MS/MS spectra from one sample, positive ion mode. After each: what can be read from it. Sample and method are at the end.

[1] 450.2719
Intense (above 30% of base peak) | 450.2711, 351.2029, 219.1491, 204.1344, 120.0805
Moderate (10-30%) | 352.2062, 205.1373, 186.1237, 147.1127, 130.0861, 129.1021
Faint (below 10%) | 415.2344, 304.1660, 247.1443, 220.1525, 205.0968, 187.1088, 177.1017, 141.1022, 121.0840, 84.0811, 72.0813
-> Ion C22H36N5O5+, likely [M+H]+ of C22H35N5O5; structure open. Likely class: Polypeptides. Elutes at 0.7 min.
Peaks: 84.0811: C5H10N+ | 120.0805: C8H10N+ | 129.1021: C6H13N2O+ | 130.0861: C6H12NO2+ | 147.1127: C6H15N2O2+ | 186.1237: C8H16N3O2+ | 204.1344: C8H18N3O3+ | 219.1491: C13H19N2O+ | 247.1443: C14H19N2O2+ | 351.2029: C17H27N4O4+ | 450.2711: precursor
Candidates for C22H35N5O5 [M+H]+, with the chance of each: CC(C)C(N)C(=O)NC(Cc1ccccc1)C(=O)NCC(=O)NC(CCCCN)C(=O)O (in silico) (22%) | none of these (78%)

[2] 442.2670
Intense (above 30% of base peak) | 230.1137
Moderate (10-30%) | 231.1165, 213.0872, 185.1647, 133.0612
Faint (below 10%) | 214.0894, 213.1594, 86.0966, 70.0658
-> Ion C20H36N5O6+, likely [M+H]+ of C20H35N5O6; structure open. Elutes at 0.9 min.
Peaks: 70.0658: C4H8N+ | 86.0966: C5H12N+ | 133.0612: C4H9N2O3+ | 185.1647: C10H21N2O+ | 213.0872: C9H13N2O4+ | 230.1137: C9H16N3O4+
Candidates for C20H35N5O6 [M+H]+, with the chance of each: CCC(C)C(N)C(=O)NC(C(=O)N1CCCC1C(=O)NC(CC(N)=O)C(=O)O)C(C)C (in silico) (10%) | CC(C)CC(N)C(=O)NC(C(=O)N1CCCC1C(=O)NC(CC(N)=O)C(=O)O)C(C)C (in silico) (7%) | none of these (83%)

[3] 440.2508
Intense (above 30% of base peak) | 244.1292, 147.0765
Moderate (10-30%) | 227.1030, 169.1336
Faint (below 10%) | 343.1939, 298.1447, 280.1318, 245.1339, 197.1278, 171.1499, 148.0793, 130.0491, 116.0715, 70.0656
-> Ion C20H34N5O6+, likely [M+H]+ of C20H33N5O6; structure open. Elutes at 0.6 min.
Peaks: 70.0656: C4H8N+ | 130.0491: C5H8NO3+ | 147.0765: C5H11N2O3+ | 169.1336: C9H17N2O+ | 171.1499: C9H19N2O+ | 227.1030: C10H15N2O4+ | 244.1292: C10H18N3O4+
Candidates for C20H33N5O6 [M+H]+, with the chance of each: CC(C)C(NC(=O)C1CCCN1)C(=O)N1CCCC1C(=O)NC(CCC(N)=O)C(=O)O (in silico) (24%) | none of these (76%)

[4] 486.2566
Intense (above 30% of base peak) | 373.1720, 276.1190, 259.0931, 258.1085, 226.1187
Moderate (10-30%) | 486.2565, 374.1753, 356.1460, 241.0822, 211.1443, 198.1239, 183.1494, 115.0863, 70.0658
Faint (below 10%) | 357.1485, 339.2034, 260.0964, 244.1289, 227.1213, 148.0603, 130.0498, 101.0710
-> Ion C21H36N5O8+, likely [M+H]+ of C21H35N5O8; structure open. Likely class: Polypeptides. Elutes at 1.1 min.
Peaks: 70.0658: C4H8N+ | 101.0710: C4H9N2O+ | 115.0863: C5H11N2O+ | 130.0498: C5H8NO3+ | 148.0603: C5H10NO4+ | 183.1494: C10H19N2O+ | 198.1239: C9H16N3O2+ | 211.1443: C11H19N2O2+ | 226.1187: C10H16N3O3+ | 241.0822: C10H13N2O5+ | 244.1289: C10H18N3O4+ | 258.1085: C10H16N3O5+ | 259.0931: C10H15N2O6+ | 276.1190: C10H18N3O6+ | 339.2034: C16H27N4O4+ | 373.1720: C15H25N4O7+ | 486.2565: precursor
Candidates for C21H35N5O8 [M+H]+, with the chance of each: CCC(C)C(N)C(=O)N1CCCC1C(=O)NC(CCC(N)=O)C(=O)NC(CCC(=O)O)C(=O)O (in silico) (11%) | CC(C)CC(N)C(=O)N1CCCC1C(=O)NC(CCC(N)=O)C(=O)NC(CCC(=O)O)C(=O)O (in silico) (6%) | none of these (83%)

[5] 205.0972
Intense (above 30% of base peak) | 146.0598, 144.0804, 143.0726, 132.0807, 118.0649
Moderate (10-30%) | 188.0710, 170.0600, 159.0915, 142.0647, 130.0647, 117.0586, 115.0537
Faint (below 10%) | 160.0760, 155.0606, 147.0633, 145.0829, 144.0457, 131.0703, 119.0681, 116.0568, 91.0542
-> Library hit: Tryptophan; C11H12N2O2; [M+H]+; NC(Cc1c[nH]c2ccccc12)C(=O)O. Isomers are not excluded. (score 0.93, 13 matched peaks). Elutes at 0.9 min.
Peaks: 91.0542: C7H7+ | 115.0537: C9H7+ | 118.0649: C8H8N+ from *c1c[nH]c2ccccc12 | 130.0647: C9H8N+ indolylmethyl (quinolinium) | 132.0807: C9H10N+ from *Cc1c[nH]c2ccccc12 | 142.0647: C10H8N+ | 143.0726: C10H9N+• | 144.0804: C10H10N+ | 146.0598: C9H8NO+ | 159.0915: C10H11N2+ tryptophan immonium | 170.0600: C11H8NO+ | 188.0710: C11H10NO2+

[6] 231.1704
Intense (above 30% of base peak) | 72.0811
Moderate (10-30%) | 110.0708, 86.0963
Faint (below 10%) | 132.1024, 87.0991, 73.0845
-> Ion C11H23N2O3+, likely [M+H]+ of C11H22N2O3; structure open. Elutes at 1.2 min.
Peaks: 72.0811: C4H10N+ | 86.0963: C5H12N+ | 132.1024: C6H14NO2+

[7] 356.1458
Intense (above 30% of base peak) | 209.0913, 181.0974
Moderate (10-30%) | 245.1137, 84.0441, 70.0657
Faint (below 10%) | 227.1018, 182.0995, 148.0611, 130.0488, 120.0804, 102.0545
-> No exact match. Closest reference: PyroGlu-Pro, O=C1CCC(C(=O)N2CCCC2C(=O)O)N1 ([M+H]+ 227.1026), shifted by +129.0426 (+C5H7NO3). 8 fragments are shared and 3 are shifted. So [M+H]+ of C15H21N3O7. Treat the relationship as a lead only. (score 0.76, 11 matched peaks). Elutes at 0.6 min.
Peaks: 70.0657: C4H8N+ | 84.0441: C4H6NO+ | 181.0974: C9H13N2O2+ | 209.0913: C10H13N2O3+ | 227.1018: C10H15N2O4+ | 245.1137: C10H17N2O5+

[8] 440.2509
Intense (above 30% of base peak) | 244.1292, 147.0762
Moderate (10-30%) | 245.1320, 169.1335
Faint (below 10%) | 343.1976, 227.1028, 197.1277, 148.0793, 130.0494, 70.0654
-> Ion C20H34N5O6+, likely [M+H]+ of C20H33N5O6; structure open. Elutes at 0.5 min.
Peaks: 70.0654: C4H8N+ | 130.0494: C5H8NO3+ | 147.0762: C5H11N2O3+ | 169.1335: C9H17N2O+ | 227.1028: C10H15N2O4+ | 244.1292: C10H18N3O4+
Candidates for C20H33N5O6 [M+H]+, with the chance of each: CC(C)C(NC(=O)C1CCCN1)C(=O)N1CCCC1C(=O)NC(CCC(N)=O)C(=O)O (in silico) (24%) | none of these (76%)

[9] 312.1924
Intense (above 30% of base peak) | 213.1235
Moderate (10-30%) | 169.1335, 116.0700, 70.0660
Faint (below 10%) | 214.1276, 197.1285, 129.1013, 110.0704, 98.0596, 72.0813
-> Formula C15H25N3O4, ion [M+H]+. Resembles Val-pro-pro (CC(C)C(N)C(=O)N1CCCC1C(=O)N1CCCC1C(=O)O) but not peak for peak; possibly an isomer. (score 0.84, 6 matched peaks). Elutes at 0.4 min.
Peaks: 70.0660: C4H8N+ | 72.0813: C4H10N+ | 116.0700: C5H10NO2+ | 169.1335: C9H17N2O+ | 197.1285: C10H17N2O2+ | 213.1235: C10H17N2O3+

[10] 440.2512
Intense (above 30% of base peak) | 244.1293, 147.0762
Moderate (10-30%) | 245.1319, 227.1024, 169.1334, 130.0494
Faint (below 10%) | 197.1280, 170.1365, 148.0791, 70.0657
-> Ion C20H34N5O6+, likely [M+H]+ of C20H33N5O6; structure open. Likely class: Polypeptides. Elutes at 0.6 min.
Peaks: 70.0657: C4H8N+ | 130.0494: C5H8NO3+ | 147.0762: C5H11N2O3+ | 169.1334: C9H17N2O+ | 197.1280: C10H17N2O2+ | 227.1024: C10H15N2O4+ | 244.1293: C10H18N3O4+
Candidates for C20H33N5O6 [M+H]+, with the chance of each: CC(C)C(NC(=O)C1CCCN1)C(=O)N1CCCC1C(=O)NC(CCC(N)=O)C(=O)O (in silico) (24%) | none of these (76%)

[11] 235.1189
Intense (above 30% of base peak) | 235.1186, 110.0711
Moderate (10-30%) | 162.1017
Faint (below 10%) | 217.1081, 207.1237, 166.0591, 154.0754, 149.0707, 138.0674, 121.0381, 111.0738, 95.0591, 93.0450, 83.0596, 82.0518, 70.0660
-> Neutral formula C11H14N4O2 ([M+H]+); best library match Cyclo(his-pro), SMILES n1c[nH]c(CC2NC(=O)C3CCCN3C2=O)c1. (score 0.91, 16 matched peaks). Elutes at 1.0 min.
Peaks: 70.0660: C4H8N+ | 83.0596: C4H7N2+ | 93.0450: C5H5N2+ | 110.0711: C5H8N3+ | 149.0707: C8H9N2O+ | 162.1017: C9H12N3+ | 207.1237: C10H15N4O+ | 217.1081: C11H13N4O+ | 235.1186: precursor

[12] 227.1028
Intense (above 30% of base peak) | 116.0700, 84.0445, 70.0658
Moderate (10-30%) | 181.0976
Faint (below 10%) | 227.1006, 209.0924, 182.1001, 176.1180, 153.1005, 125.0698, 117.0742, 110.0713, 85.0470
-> [M+H]+, C10H14N2O4, O=C1CCC(C(=O)N2CCCC2C(=O)O)N1, PyroGlu-Pro [level 2]. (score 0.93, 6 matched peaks). Elutes at 0.6 min.
Peaks: 70.0658: C4H8N+ pyrrolinium (proline/pyrrolidine immonium) | 84.0445: C4H6NO+ from *C1CCC(=O)N1 | 116.0700: C5H10NO2+ | 181.0976: C9H13N2O2+ | 209.0924: C10H13N2O3+ | 227.1006: precursor

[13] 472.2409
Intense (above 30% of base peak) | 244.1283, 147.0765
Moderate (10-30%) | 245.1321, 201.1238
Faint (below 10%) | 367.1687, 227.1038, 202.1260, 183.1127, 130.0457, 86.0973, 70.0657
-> Ion C20H34N5O8+, likely [M+H]+ of C20H33N5O8; structure open. Elutes at 1.3 min.
Peaks: 70.0657: C4H8N+ | 86.0973: C5H12N+ | 147.0765: C5H11N2O3+ | 201.1238: C9H17N2O3+ | 244.1283: C10H18N3O4+

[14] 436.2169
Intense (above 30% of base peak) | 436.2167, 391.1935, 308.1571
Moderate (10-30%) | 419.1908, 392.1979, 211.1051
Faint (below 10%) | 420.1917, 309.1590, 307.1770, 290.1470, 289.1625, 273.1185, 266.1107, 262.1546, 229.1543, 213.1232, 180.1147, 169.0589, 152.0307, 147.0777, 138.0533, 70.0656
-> Ion C18H31N5NaO6+, likely [M+Na]+ of C18H31N5O6; structure open. Elutes at 1.3 min.
Peaks: 147.0777: C8H12NaO+ | 211.1051: C8H16N2NaO3+ | 213.1232: C10H17N2O3+ | 262.1546: C14H20N3O2+ | 266.1107: C10H17N3NaO4+ | 290.1470: C13H21N3NaO3+ | 391.1935: C17H28N4NaO5+ | 419.1908: C18H28N4NaO6+ | 436.2167: precursor
Candidates for C18H31N5O6 [M+Na]+, with the chance of each: CC(C)CC(N)C(=O)NCC(=O)N1CCCC1C(=O)NC(CCC(N)=O)C(=O)O (in silico) (7%) | CCC(C)C(N)C(=O)NCC(=O)N1CCCC1C(=O)NC(CCC(N)=O)C(=O)O (in silico) (3%) | none of these (90%)

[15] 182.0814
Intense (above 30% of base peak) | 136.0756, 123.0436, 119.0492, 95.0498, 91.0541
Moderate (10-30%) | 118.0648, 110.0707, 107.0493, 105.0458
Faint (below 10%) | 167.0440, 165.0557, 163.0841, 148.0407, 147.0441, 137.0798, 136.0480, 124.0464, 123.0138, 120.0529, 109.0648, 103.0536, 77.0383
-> [M+H]+ of Tyrosine (C9H11NO3); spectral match. NC(Cc1ccc(O)cc1)C(=O)O. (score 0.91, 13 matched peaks). Elutes at 0.4 min.
Peaks: 77.0383: C6H5+ phenyl | 91.0541: C7H7+ benzyl/tropylium | 95.0498: C6H7O+ from *c1ccc(O)cc1 | 103.0536: C8H7+ | 107.0493: C7H7O+ hydroxybenzyl | 109.0648: C7H9O+ from *Cc1ccc(O)cc1 | 118.0648: C8H8N+ | 119.0492: C8H7O+ | 123.0436: C7H7O2+ | 136.0756: C8H10NO+ tyrosine immonium | 147.0441: C9H7O2+

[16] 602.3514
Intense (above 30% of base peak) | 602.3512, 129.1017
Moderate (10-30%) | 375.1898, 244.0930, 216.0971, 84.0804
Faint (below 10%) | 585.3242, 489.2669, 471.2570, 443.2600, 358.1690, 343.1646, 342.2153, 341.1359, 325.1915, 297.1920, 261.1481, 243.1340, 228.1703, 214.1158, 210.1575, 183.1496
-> Ion C26H48N7O9+, likely [M+H]+ of C26H47N7O9; structure open. Elutes at 1.2 min.
Peaks: 84.0804: C5H10N+ | 129.1017: C6H13N2O+ | 183.1496: C10H19N2O+ | 216.0971: C8H14N3O4+ | 228.1703: C11H22N3O2+ | 261.1481: C16H21O3+ | 297.1920: C14H25N4O3+ | 325.1915: C20H25N2O2+ | 342.2153: C17H30N2O5+• | 375.1898: C17H29NO8+• | 443.2600: C19H35N6O6+ | 489.2669: C20H37N6O8+ | 585.3242: C26H45N6O9+ | 602.3512: precursor
Candidates for C26H47N7O9 [M+H]+, with the chance of each: CC(C)CC(NC(=O)C(CCC(=O)O)NC(=O)C(CC(N)=O)NC(=O)C(NC(=O)C(N)CCCCN)C(C)C)C(=O)O (in silico) (9%) | CCC(C)C(NC(=O)C(CCC(=O)O)NC(=O)C(CC(N)=O)NC(=O)C(NC(=O)C(N)CCCCN)C(C)C)C(=O)O (in silico) (4%) | none of these (87%)

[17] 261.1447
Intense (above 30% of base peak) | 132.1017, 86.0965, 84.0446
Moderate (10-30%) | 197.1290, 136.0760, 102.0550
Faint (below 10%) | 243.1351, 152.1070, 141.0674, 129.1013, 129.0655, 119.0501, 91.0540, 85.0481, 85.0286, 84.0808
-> Ion C11H21N2O5+, likely [M+H]+ of C11H20N2O5; structure open. Elutes at 0.7 min.
Peaks: 84.0446: C4H6NO+ | 84.0808: C5H10N+ | 86.0965: C5H12N+ | 102.0550: C4H8NO2+ | 129.1013: C6H13N2O+ | 132.1017: C6H14NO2+ | 136.0760: C8H10NO+ | 197.1290: C10H17N2O2+
Candidates for C11H20N2O5 [M+H]+, with the chance of each: Glu-Leu, CC(C)CC(NC(=O)C(N)CCC(=O)O)C(=O)O (50%) | glutamylisoleucine, CCC(C)C(NC(=O)C(N)CCC(=O)O)C(=O)O (4%) | none of these (46%)

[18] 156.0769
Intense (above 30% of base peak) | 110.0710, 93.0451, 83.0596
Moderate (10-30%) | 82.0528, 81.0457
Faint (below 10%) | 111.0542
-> [M+H]+ of histidine (C6H9N3O2); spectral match. C(c1cnc[nH]1)C(N)C(=O)O. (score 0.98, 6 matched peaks). Elutes at 0.3 min.
Peaks: 83.0596: C4H7N2+ from *Cc1cnc[nH]1 | 93.0451: C5H5N2+ | 110.0710: C5H8N3+ histidine immonium

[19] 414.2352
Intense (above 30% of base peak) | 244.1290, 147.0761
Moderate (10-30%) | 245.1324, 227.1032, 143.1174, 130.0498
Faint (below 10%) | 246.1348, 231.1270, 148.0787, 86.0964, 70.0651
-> Ion C18H32N5O6+, likely [M+H]+ of C18H31N5O6; structure open. Elutes at 1.2 min.
Peaks: 70.0651: C4H8N+ | 86.0964: C5H12N+ | 130.0498: C5H8NO3+ | 143.1174: C7H15N2O+ | 147.0761: C5H11N2O3+ | 227.1032: C10H15N2O4+ | 244.1290: C10H18N3O4+
Candidates for C18H31N5O6 [M+H]+, with the chance of each: CC(C)CC(NC(=O)CN)C(=O)N1CCCC1C(=O)NC(CCC(N)=O)C(=O)O (in silico) (6%) | CCC(C)C(NC(=O)CN)C(=O)N1CCCC1C(=O)NC(CCC(N)=O)C(=O)O (in silico) (5%) | none of these (89%)

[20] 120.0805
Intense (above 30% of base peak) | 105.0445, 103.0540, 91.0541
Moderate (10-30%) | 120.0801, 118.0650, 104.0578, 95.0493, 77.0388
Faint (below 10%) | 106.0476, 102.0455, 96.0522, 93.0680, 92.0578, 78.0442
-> The ion is C8H10N+. Elutes at 0.5 min.
Peaks: 77.0388: C6H5+ | 91.0541: C7H7+ | 103.0540: C8H7+ | 120.0801: precursor

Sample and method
Source given for the study: food metagenome
Instrument: maXis
Material: food
Method: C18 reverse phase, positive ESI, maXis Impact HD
Extract: ethanol-water
Title: GFOP - Food - Plate1-26;28
